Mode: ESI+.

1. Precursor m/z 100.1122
strong (>30%): 55.055 [C4H7+ loss of C2H7N] 72.045 83.086 [C6H11+ loss of NH3]
medium (5-30%): 56.050 [C3H6N+ loss of C3H8] 58.030 59.050 71.050 81.071 82.030 98.085
-> C6H14N+; most likely C6H13N as [M+H]+. No structure assigned. Confidence 0.95. Eluted at 25.1 min. CE 30.
Chance of each structure for C6H13N [M+H]+: 0.43 Cyclohexylamine, NC1CCCCC1; 0.57 not listed

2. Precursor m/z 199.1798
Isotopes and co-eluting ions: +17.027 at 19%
strong (>30%): 74.097 [C4H12N+] 199.181 [C11H23N2O+ precursor]
medium (5-30%): 69.071 [C5H9+] 72.045 [C3H6NO+] 83.086 [C6H11+] 100.076 [C5H10NO+ loss of C6H13N] 121.101 [C9H13+ loss of C2H10N2O]
weak (<5%): 81.071 [C6H9+] 95.086 [C7H11+] 111.118 [C8H15+ loss of C3H8N2O]
-> C11H23N2O+; most likely C11H22N2O as [M+H]+. No structure assigned. Likely class: Organic carbonic acids and derivatives. Confidence 0.96. Eluted at 25.1 min. CE 30.
Chance of each structure for C11H22N2O [M+H]+: 0.27 3-cyclohexyl-1,1-diethylurea, CCN(CC)C(=O)NC1CCCCC1; 0.73 not listed

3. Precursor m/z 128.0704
strong (>30%): 82.066 [C5H8N+ loss of CH2O2] 83.086 100.076 [C5H10NO+ loss of CO] 128.071 [C6H10NO2+ precursor]
medium (5-30%): 55.935 62.073 69.071 [C5H9+ loss of CHNO2] 76.110 119.054
-> Ion formula C6H10NO2+; adduct and structure open. Confidence 0.95. Eluted at 25.1 min. CE 30.
Chance of each structure for C6H9NO2 [M+H]+: 0.12 4-methyl-2-oxa-5-azabicyclo[2.2.1]heptan-3-one, CC12CC(CN1)OC2=O; 0.04 3,5-dimethyl-2,3-dihydro-1,4-oxazin-6-one, CC1=NC(C)COC1=O; 0.03 N-(2-oxocyclopentyl)formamide, O=CNC1CCCC1=O; 0.81 not listed

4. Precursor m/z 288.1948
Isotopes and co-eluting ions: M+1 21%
strong (>30%): 119.086 [C9H11+] 135.080 [C9H11O+]
medium (5-30%): 91.055 [C7H7+] 107.050 [C7H7O+]
weak (<5%): 84.917 89.946 102.109 279.716
-> C18H26NO2+; most likely C18H22O2 as [M+NH4]+. No structure assigned. Likely class: Benzene and substituted derivatives. Confidence 0.97. Eluted at 25.1 min. CE 30.
Chance of each structure for C18H22O2 [M+NH4]+: 0.10 Dicumyl peroxide, CC(C)(OOC(C)(C)c1ccccc1)c1ccccc1; 0.90 not listed

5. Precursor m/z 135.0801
strong (>30%): 84.960 91.055 [C7H7+ loss of C2H4O] 95.050 [C6H7O+ loss of C3H4] 107.050 [C7H7O+ loss of C2H4] 135.080 [C9H11O+ precursor]
-> Ion formula C9H11O+; adduct and structure open. Confidence 1.00. Eluted at 25.2 min. CE 30.

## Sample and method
Organism or sample type: Homo sapiens
MS platform: Agilent 6545 QTOF
Sample metadata: extract: 80% methanol; strain: MDA-MB-231; material: breast cancer cells; genotype: control (empty vector); chromatography: Reversed phase; Agilent InfityLab Poroshell 120 SB-C18 (100 x 2.1mm, 2.7um)
Study: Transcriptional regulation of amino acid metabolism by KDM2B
